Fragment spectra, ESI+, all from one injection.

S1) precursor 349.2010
over 15%	81.0701 [C6H9+],93.0699 [C7H9+],95.0855 [C7H11+],105.0699 [C8H9+],107.0856 [C8H11+],109.1012 [C8H13+],119.0858 [C9H11+],121.1012,123.1170 [C9H15+],131.0857,133.1012,135.1168 [C10H15+],145.1014,147.1170,149.0963 [C10H13O+],159.1170,167.1070 [C10H15O2+],171.1170 [C13H15+],173.1326 [C13H17+],185.1327 [C14H17+],197.1331 [C15H17+],215.1435 [C15H19O+],225.1638 [C17H21+],239.1797 [C18H23+],243.1743 [C17H23O+],257.1900 [C18H25O+ loss of C2H4O4],267.1743 [C19H23O+ loss of CH6O4],269.1898 [C19H25O+ loss of CH4O4],285.1854 [C19H25O2+ loss of CH2O2 + H2O],287.2002 [C19H27O2+ loss of CH2O3],289.1801 [C18H25O3+ loss of C2H4O2],303.1955 [C19H27O3+ loss of CH2O2],313.1795 [C20H25O3+ loss of 2 H2O],315.1958,331.1908 [C20H27O4+ loss of H2O],349.1999 [precursor]
Interpretation: Likely formula C20H28O5 ([M+H]+, ion C20H29O5+). (p = 0.72). It comes off at 239 s.

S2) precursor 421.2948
up to 15%	55.0548 [C4H7+],57.0704 [C4H9+],67.0546 [C5H7+],71.0495 [C4H7O+],85.0650,93.0701,107.0856,111.1169 [C8H15+],119.0490,119.0855,121.1013,125.1326 [C9H17+],131.0856,133.1013,135.1165,137.1326 [C10H17+],145.1016,147.1170,148.0477,151.1481 [C11H19+],159.1167,165.1643,171.1168,173.1326,221.2261,239.2371 [C16H31O+],257.2478 [C16H33O2+]
over 15%	69.0702 [C5H9+],81.0701 [C6H9+],83.0857 [C6H11+],95.0856 [C7H11+],97.1013 [C7H13+],109.1013 [C8H13+],123.1169 [C9H15+],147.0442 [C9H7O2+],165.0549 [C9H9O3+]
Interpretation: The ion is C25H41O5+. (p = 1.00). It comes off at 243 s.

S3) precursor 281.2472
up to 15%	79.0543 [C6H7+],91.0543 [C7H7+],97.0650 [C6H9O+],123.0806 [C8H11O+],137.0962 [C9H13O+],137.1327 [C10H17+],151.1119 [C10H15O+],165.1277 [C11H17O+],179.1430 [C12H19O+],197.1329
over 15%	55.0548 [C4H7+],57.0704 [C4H9+],67.0546 [C5H7+],69.0702 [C5H9+],71.0859 [C5H11+],81.0701 [C6H9+],83.0857 [C6H11+],85.1014 [C6H13+],93.0700 [C7H9+],95.0856 [C7H11+],97.1013 [C7H13+],105.0699 [C8H9+],107.0856 [C8H11+],109.1013 [C8H13+],111.1169 [C8H15+],119.0857 [C9H11+],121.1012,123.1168 [C9H15+],133.1013,135.1169 [C10H15+],147.1170,149.1327 [C11H17+],161.1327,175.1484,245.2267 [C18H29+ loss of 2 H2O],263.2367 [C18H31O+ loss of H2O]
Interpretation: The ion is C18H33O2+. (p = 1.00). It comes off at 243 s.

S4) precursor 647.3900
over 15%	81.0700 [C6H9+],93.0701 [C7H9+],95.0856 [C7H11+],105.0699 [C8H9+],107.0856 [C8H11+],109.1013 [C8H13+],119.0856 [C9H11+],121.1013,123.1170 [C9H15+],131.0856,133.1013,135.1171 [C10H15+],145.1013,147.0804 [C10H11O+],147.1169,149.0965 [C10H13O+],157.1015 [C12H13+],159.1171,161.1328 [C12H17+],171.1168 [C13H15+],173.1325 [C13H17+],185.0966 [C13H13O+],185.1329 [C14H17+],197.1329 [C15H17+],199.1481 [C15H19+],211.1486 [C16H19+],251.1799 [C19H23+],253.1952 [C19H25+],267.1747 [C19H23O+],269.1900 [C19H25O+],285.1851 [C19H25O2+],297.1848 [C20H25O2+],299.2003 [C20H27O2+],313.1794 [C20H25O3+],315.1950 [C20H27O3+],331.1907 [C20H27O4+]
Interpretation: Level 4: C40H54O7 | [M+H]+. It comes off at 245 s.

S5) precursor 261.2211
up to 15%	69.0702 [C5H9+],105.0699 [C8H9+],109.0649 [C7H9O+],123.0806 [C8H11O+],131.0855,151.1116 [C10H15O+],165.1277 [C11H17O+ loss of C7H12],175.1481 [C13H19+ loss of C5H10O],215.1436,217.1952 [C16H25+ loss of C2H4O],243.1744
over 15%	81.0700 [C6H9+],85.0649 [C5H9O+],93.0699 [C7H9+],95.0856 [C7H11+],107.0855 [C8H11+],109.1012 [C8H13+],119.0856 [C9H11+],121.1013,123.1170 [C9H15+],133.1013,135.1169 [C10H15+],145.1012,147.1169,149.1327 [C11H17+],159.1171,161.1326 [C12H17+],163.1483 [C12H19+ loss of C6H10O],173.1326 [C13H17+ loss of C5H12O],177.1638 [C13H21+ loss of C5H8O],187.1482 [C14H19+ loss of C4H10O],201.1639 [C15H21+ loss of C3H8O],203.1796 [C15H23+ loss of C3H6O],215.1796 [C16H23+ loss of C2H6O],243.2106 [C18H27+ loss of H2O],261.2213 [precursor]
Interpretation: The ion is C18H29O+. (p = 1.00). It comes off at 246 s.

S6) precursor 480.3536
up to 15%	105.0700 [C8H9+],119.0858 [C9H11+],127.0391 [C6H7O3+],131.0856,139.1119 [C9H15O+],145.0497 [C6H9O4+],145.1013,147.1169,149.0962 [C10H13O+],153.1274 [C10H17O+],163.0602 [C6H11O5+],177.1638 [C13H21+],185.0967 [C13H13O+],447.3464
over 15%	57.0704 [C4H9+],69.0702 [C5H9+],71.0859 [C5H11+],81.0701 [C6H9+],83.0857 [C6H11+],85.0286 [C4H5O2+],85.1014 [C6H13+],93.0700 [C7H9+],95.0856 [C7H11+],97.1013 [C7H13+],107.0856 [C8H11+],109.1013 [C8H13+],121.1013,123.1169 [C9H15+],125.0963 [C8H13O+],133.1014,135.1169 [C10H15+],149.1327 [C11H17+],163.1483 [C12H19+],247.2419 [C18H31+],265.2526,283.2630 [C18H35O2+]
Interpretation: Likely formula C24H46O8 ([M+NH4]+, ion C24H50NO8+). Likely class: Fatty Acyls. (p = 0.95). It comes off at 242 s.

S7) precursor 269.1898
up to 15%	55.0547 [C4H7+],57.0704 [C4H9+],67.0546 [C5H7+],71.0859 [C5H11+],79.0545 [C6H7+],83.0857 [C6H11+],93.0699 [C7H9+],97.0649 [C6H9O+],97.1012 [C7H13+],105.0700 [C8H9+],107.0856 [C8H11+],109.1012 [C8H13+],111.0805 [C7H11O+],119.0856 [C9H11+],121.1012,123.1168 [C9H15+],131.0856,133.1012,135.1169 [C10H15+],145.0649 [C10H9O+],145.1013,149.1326 [C11H17+],159.1166,171.1171 [C13H15+ loss of C6H10O],187.1119 [C13H15O+ loss of C6H10],195.1169 [C15H15+ loss of C4H10O],209.1328 [C16H17+ loss of C3H8O],223.1486 [C17H19+ loss of C2H6O],227.1435 [C16H19O+ loss of C3H6],251.1791 [C19H23+ loss of H2O]
over 15%	69.0702 [C5H9+],81.0700 [C6H9+],95.0856 [C7H11+],159.0806 [C11H11O+],161.0962 [C11H13O+],269.1898 [precursor]
Interpretation: The ion is C19H25O+. (p = 1.00) Co-elutes with S4, which gives this ion as a fragment: possibly formed in the source. It comes off at 246 s.

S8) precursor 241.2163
up to 15%	111.1170 [C8H15+]
over 15%	55.0548 [C4H7+],57.0704 [C4H9+],67.0546 [C5H7+],69.0703 [C5H9+],71.0495 [C4H7O+],71.0859 [C5H11+],79.0545 [C6H7+],81.0701 [C6H9+],83.0857 [C6H11+],85.0649 [C5H9O+],85.1014 [C6H13+],93.0700 [C7H9+],95.0856 [C7H11+],97.0650 [C6H9O+],97.1013 [C7H13+],107.0856 [C8H11+],109.1014 [C8H13+],111.0806 [C7H11O+],121.1013,123.1169 [C9H15+],125.0963 [C8H13O+],131.0858,133.1012,135.1170,139.1121 [C9H15O+],145.1015,149.1327,159.1170,163.1483 [C12H19+ loss of C3H10O2],171.1169,173.1328,181.1590,185.1323,205.1955 [C15H25+ loss of 2 H2O],223.2063 [C15H27O+ loss of H2O]
Interpretation: Level 3: related to FA 18:2;O, with -C3H4O (-56.0262 Da). Likely C15H28O2, observed as [M+H]+. Treat the relationship as a lead only. It comes off at 241 s.

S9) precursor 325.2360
over 15%	55.0548 [C4H7+],67.0547 [C5H7+],69.0702 [C5H9+],79.0545 [C6H7+],81.0701 [C6H9+],83.0858 [C6H11+],85.0649 [C5H9O+],91.0544 [C7H7+],93.0700 [C7H9+],95.0856 [C7H11+],97.1014 [C7H13+],99.0807 [C6H11O+],105.0700 [C8H9+],107.0857 [C8H11+],109.1013 [C8H13+],111.0807 [C7H11O+],119.0858 [C9H11+],121.1013,123.1168 [C9H15+],125.0962 [C8H13O+],131.0857,133.1013,135.1169 [C10H15+],137.0598 [C8H9O2+],145.1014,147.1173,149.0963 [C10H13O+],149.1327 [C11H17+],157.1013 [C12H13+],159.1169,173.1320 [C13H17+],275.2004 [C18H27O2+ loss of CH6O2],289.2163 [C19H29O2+ loss of 2 H2O],293.2104 [C18H29O3+ loss of CH4O],307.2275 [C19H31O3+ loss of H2O],325.2399 [precursor]
Interpretation: The ion is C19H33O4+. (p = 1.00). It comes off at 243 s.

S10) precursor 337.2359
up to 15%	123.0803 [C8H11O+],163.1120 [C11H15O+],185.1319 [C14H17+],199.1483,273.1849 [C18H25O2+ loss of C2H8O2]
over 15%	67.0546 [C5H7+],69.0702 [C5H9+],81.0701 [C6H9+],83.0856 [C6H11+],93.0700 [C7H9+],95.0856 [C7H11+],105.0698 [C8H9+],107.0856 [C8H11+],109.1012 [C8H13+],119.0857 [C9H11+],121.1012,123.1169 [C9H15+],131.0857,133.1012,135.1168 [C10H15+],145.1013,147.1169,149.1329 [C11H17+],151.1118 [C10H15O+],159.1170,161.1325 [C12H17+],171.1167 [C13H15+],173.1327 [C13H17+],175.1482 [C13H19+],255.2111 [C19H27+ loss of CH6O4],273.2208 [C19H29O+ loss of CH2O2 + H2O],283.2041,291.2305 [C19H31O2+ loss of CH2O2],301.2154 [C20H29O2+ loss of 2 H2O],319.2262 [C20H31O3+ loss of H2O],337.2361 [precursor]
Interpretation: The ion is C20H33O4+. (p = 1.00). It comes off at 249 s.

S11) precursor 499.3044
over 15%	69.0702 [C5H9+],81.0701 [C6H9+],93.0700 [C7H9+],95.0856 [C7H11+],105.0700 [C8H9+],107.0857 [C8H11+],109.1013 [C8H13+],119.0857 [C9H11+],121.1012,123.1168 [C9H15+],131.0857,133.1014,135.1168 [C10H15+],145.1013,147.0807 [C10H11O+],147.1169,149.0964 [C10H13O+],157.1011 [C12H13+],159.1169,161.1329 [C12H17+],163.1119 [C11H15O+],171.1170 [C13H15+],173.1326 [C13H17+],187.1122 [C13H15O+],189.1274 [C13H17O+],201.1638 [C15H21+],251.1791 [C19H23+],253.1952 [C19H25+],267.1750 [C19H23O+],269.1911 [C19H25O+],297.1843 [C20H25O2+],313.1804 [C20H25O3+],315.1931,447.3474,463.2769,481.2879
Interpretation: The ion is C30H43O6+. (p = 0.99). It comes off at 245 s.

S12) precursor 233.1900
up to 15%	67.0546,69.0702,79.0547,81.0700 [C6H9+],93.0700 [C7H9+],95.0856 [C7H11+],105.0699 [C8H9+],107.0856 [C8H11+],109.1013 [C8H13+],117.0701,119.0856 [C9H11+],121.1013,123.1168,128.1433,131.0856,133.1012,135.1168 [C10H15+ loss of C6H10O],147.1168,149.1326 [C11H17+ loss of C5H8O],160.1207,161.1327,163.1483,173.0965,175.1482 [C13H19+ loss of C3H6O],177.0912,187.1119,187.1482 [C14H19+ loss of C2H6O],191.1428,203.1793,215.1438,216.1832
over 15%	145.1014,159.1170,173.1327 [C13H17+ loss of C3H8O],215.1798 [C16H23+ loss of H2O],233.1901 [precursor]
Interpretation: The ion is C16H25O+. (p = 1.00). It comes off at 239 s.

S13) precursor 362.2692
up to 15%	67.0547 [C5H7+],83.0858 [C6H11+],105.0701 [C8H9+],123.1166 [C9H15+],131.0851,141.0159,149.0967 [C10H13O+],149.1325 [C11H17+],167.1066 [C10H15O2+],173.1327 [C13H17+],197.1329 [C15H17+],254.1984,271.2039
over 15%	69.0702 [C5H9+],81.0700 [C6H9+],93.0699 [C7H9+],95.0855 [C7H11+],107.0856 [C8H11+],109.1012 [C8H13+],119.0857 [C9H11+],121.1011,133.1011,135.1167 [C10H15+],145.1014,147.1169,155.0854 [C12H11+],159.1171,163.0754 [C10H11O2+],181.1223 [C11H17O2+],211.1484,253.1949 [C19H25+],285.1848 [C19H25O2+ loss of C3H11NO],299.1641,299.2001 [C20H27O2+ loss of C2H9NO],317.2108 [C20H29O3+ loss of C2H7N],321.1812
Interpretation: Likely formula C22H32O3 ([M+NH4]+, ion C22H36NO3+). (p = 0.92). It comes off at 246 s.
Structure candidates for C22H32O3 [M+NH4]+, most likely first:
- 7beta-ethoxycallitirisic acid, CCOC1CC2C(C)(C(=O)O)CCCC2(C)c2ccc(C(C)C)cc21: 0.23
- CCOC(=O)C1(C)CCCC2(C)c3ccc(C(C)C)cc3C(O)CC12: 0.07
- not listed: 0.70

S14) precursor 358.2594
up to 15%	69.0702 [C5H9+],79.0544 [C6H7+],83.0857 [C6H11+],97.1012 [C7H13+],119.0857 [C9H11+],123.1168 [C9H15+],131.0857,135.0805 [C9H11O+],145.1013,147.1169,151.1121 [C10H15O+],175.1118 [C12H15O+],245.1900 [C17H25O+],277.2162 [C18H29O2+ loss of CH7NO3],344.0890
over 15%	67.0546 [C5H7+],81.0701 [C6H9+],93.0700 [C7H9+],95.0856 [C7H11+],107.0856 [C8H11+],109.1013 [C8H13+],121.1012,123.0805 [C8H11O+],125.0962 [C8H13O+],133.1013,135.1168 [C10H15+],137.0598 [C8H9O2+],137.0962 [C9H13O+],203.1278 [C10H19O4+],263.2007 [C17H27O2+ loss of C2H9NO3],273.1848 [C18H25O2+ loss of CH11NO3],291.1952 [C18H27O3+ loss of CH9NO2],305.2112 [C19H29O3+ loss of 2 H2O + NH3],309.2056 [C18H29O4+ loss of CH7NO],323.2226 [C19H31O4+ loss of H2O + NH3],329.0655
Interpretation: Likely formula C19H32O5 ([M+NH4]+, ion C19H36NO5+). (p = 0.96). It comes off at 239 s.

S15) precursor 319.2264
up to 15%	67.0546 [C5H7+],123.1168 [C9H15+],131.0855,135.1168 [C10H15+],145.1012,149.0962 [C10H13O+],149.1326 [C11H17+],161.1326 [C12H17+],173.1326 [C13H17+],179.1066 [C11H15O2+],185.1328 [C14H17+],193.1224 [C12H17O2+],213.1637 [C16H21+],229.1950 [C17H25+ loss of C3H6O3],272.2091,274.2245
over 15%	81.0700 [C6H9+],93.0699 [C7H9+],95.0856 [C7H11+],105.0699 [C8H9+],107.0856 [C8H11+],109.1012 [C8H13+],119.0856 [C9H11+],121.1012,133.1012,147.1169,159.1169,163.1118 [C11H15O+],181.1224 [C11H17O2+],199.1482 [C15H19+],255.2107 [C19H27+ loss of CH2O2 + H2O],273.2210 [C19H29O+ loss of CH2O2],275.2003 [C18H27O2+ loss of C2H4O],283.2051 [C20H27O+ loss of 2 H2O],301.2155 [C20H29O2+ loss of H2O],319.2256 [precursor]
Interpretation: The ion is C20H31O3+. (p = 1.00). It comes off at 249 s.

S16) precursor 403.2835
up to 15%	57.0704 [C4H9+],67.0546 [C5H7+],69.0702 [C5H9+],83.0858 [C6H11+],85.0648 [C5H9O+],91.0543 [C7H7+],93.0700 [C7H9+],97.1013 [C7H13+],105.0699 [C8H9+],107.0857 [C8H11+],109.0649 [C7H9O+],109.1012 [C8H13+],119.0495 [C8H7O+],119.0855 [C9H11+],121.1014,123.1169 [C9H15+],125.0961 [C8H13O+],131.0856,133.1012,135.1170 [C10H15+],143.0855 [C11H11+],145.1010,147.1169,149.0964 [C10H13O+],149.1325 [C11H17+],157.1011 [C12H13+],159.1169,161.1323 [C12H17+],171.1163 [C13H15+],173.1325 [C13H17+],189.1272,385.2367,385.2771
over 15%	81.0701 [C6H9+],95.0856 [C7H11+],147.0441 [C9H7O2+]
Interpretation: The ion is C25H39O4+. (p = 1.00). It comes off at 247 s.

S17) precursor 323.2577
up to 15%	67.0545 [C5H7+],93.0698 [C7H9+],111.1168 [C8H15+],113.0960 [C7H13O+],133.1011,137.1324 [C10H17+],147.1168,151.1481 [C11H19+],175.1480 [C13H19+],189.1638 [C14H21+],191.1793 [C14H23+],278.2555
over 15%	57.0703 [C4H9+],69.0702 [C5H9+],81.0700 [C6H9+],83.0856 [C6H11+],85.0649 [C5H9O+],95.0855 [C7H11+],97.1012 [C7H13+],99.0804 [C6H11O+],107.0855 [C8H11+],109.1012 [C8H13+],121.1011,123.1167 [C9H15+],125.1324 [C9H17+],135.1168 [C10H15+],143.1430 [C9H19O+],149.1325 [C11H17+],163.1481 [C12H19+],177.1638 [C13H21+],181.1223 [C11H17O2+],259.2418 [C19H31+ loss of CH2O2 + H2O],277.2522 [C19H33O+ loss of CH2O2],287.2362 [C20H31O+ loss of 2 H2O],305.2467 [C20H33O2+ loss of H2O],323.2576 [precursor]
Interpretation: Likely formula C20H34O3 ([M+H]+, ion C20H35O3+). (p = 0.87). It comes off at 247 s.
Structure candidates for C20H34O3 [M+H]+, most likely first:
- Imbricatolic Acid, C=C1CCC2C(C)(C(=O)O)CCCC2(C)C1CCC(C)CCO: 0.13
- not listed: 0.87

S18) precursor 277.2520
up to 15%	97.1012 [C7H13+],109.0648 [C7H9O+],161.1325 [C12H17+],173.1325,175.1482 [C13H19+]
over 15%	55.0547 [C4H7+],57.0704 [C4H9+],67.0546 [C5H7+],69.0702 [C5H9+],79.0544 [C6H7+],81.0700 [C6H9+],83.0857 [C6H11+],85.0649 [C5H9O+],93.0699 [C7H9+],95.0855 [C7H11+],99.0805 [C6H11O+],105.0698 [C8H9+],107.0855 [C8H11+],109.1012 [C8H13+],119.0855 [C9H11+],121.1012,123.0805 [C8H11O+],123.1168 [C9H15+],133.1013,135.1168 [C10H15+],147.0442,147.1169,149.1326 [C11H17+],163.1482 [C12H19+],165.0548,177.1638 [C13H21+],213.1638,221.1177,231.1745,259.2055,277.2531 [precursor]
Interpretation: The ion is C19H33O+. (p = 0.99). It comes off at 249 s.

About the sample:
Source given for the study: environmental samples
Mass spectrometer: Q Exactive
Preparation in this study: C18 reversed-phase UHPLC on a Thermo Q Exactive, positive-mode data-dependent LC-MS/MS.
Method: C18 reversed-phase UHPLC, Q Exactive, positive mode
Data set: EMP 500 Metabolomics
